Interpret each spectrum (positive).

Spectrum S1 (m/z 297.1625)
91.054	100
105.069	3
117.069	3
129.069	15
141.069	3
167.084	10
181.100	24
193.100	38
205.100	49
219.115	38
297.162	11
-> The ion is C23H21+. Estimated probability 0.94. Observed at 17.6 min.
Peak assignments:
91.054: C7H7+
129.069: C10H9+
167.084: C13H11+
181.100: C14H13+
193.100: C15H13+
205.100: C16H13+ loss of C7H8
219.115: C17H15+ loss of C6H6
297.162: C23H21+ precursor

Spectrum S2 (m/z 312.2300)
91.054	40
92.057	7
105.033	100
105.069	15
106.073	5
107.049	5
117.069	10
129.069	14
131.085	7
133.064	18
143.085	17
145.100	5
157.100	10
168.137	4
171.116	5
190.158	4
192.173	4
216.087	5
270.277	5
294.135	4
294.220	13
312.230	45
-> Likely formula C21H29NO ([M+H]+, ion C21H30NO+). Estimated probability 0.75. Observed at 17.4 min.
Peak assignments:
91.054: C7H7+
105.033: C7H5O+
105.069: C8H9+
107.049: C7H7O+
117.069: C9H9+
129.069: C10H9+
131.085: C10H11+
133.064: C9H9O+
143.085: C11H11+
145.100: C11H13+
157.100: C12H13+
171.116: C13H15+
190.158: C13H20N+
294.220: C21H28N+ loss of H2O
312.230: C21H30NO+ precursor

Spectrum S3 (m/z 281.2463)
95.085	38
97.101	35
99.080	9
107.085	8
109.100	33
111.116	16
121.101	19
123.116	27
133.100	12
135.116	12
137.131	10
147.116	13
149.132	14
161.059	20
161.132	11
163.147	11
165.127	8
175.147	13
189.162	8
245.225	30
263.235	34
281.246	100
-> The ion is C18H33O2+. Estimated probability 1.00. Observed at 17.2 min.
Peak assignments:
95.085: C7H11+
97.101: C7H13+
99.080: C6H11O+
107.085: C8H11+
109.100: C8H13+
111.116: C8H15+
121.101: C9H13+
123.116: C9H15+
133.100: C10H13+
135.116: C10H15+
137.131: C10H17+
147.116: C11H15+
149.132: C11H17+
163.147: C12H19+
165.127: C11H17O+
245.225: C18H29+ loss of 2 H2O
263.235: C18H31O+ loss of H2O
281.246: C18H33O2+ precursor

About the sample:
Sample origin: Homo sapiens
Mass spectrometer: LTQ Orbitrap Velos
Study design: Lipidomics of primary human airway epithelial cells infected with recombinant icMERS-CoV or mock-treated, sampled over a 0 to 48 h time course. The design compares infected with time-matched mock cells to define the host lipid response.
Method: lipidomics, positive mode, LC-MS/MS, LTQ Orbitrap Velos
Treatment: icMERS-CoV infection
Extract: MPLEx chloroform/methanol, lipid phase
Material: primary human airway epithelial cells
Time: 48 h
Data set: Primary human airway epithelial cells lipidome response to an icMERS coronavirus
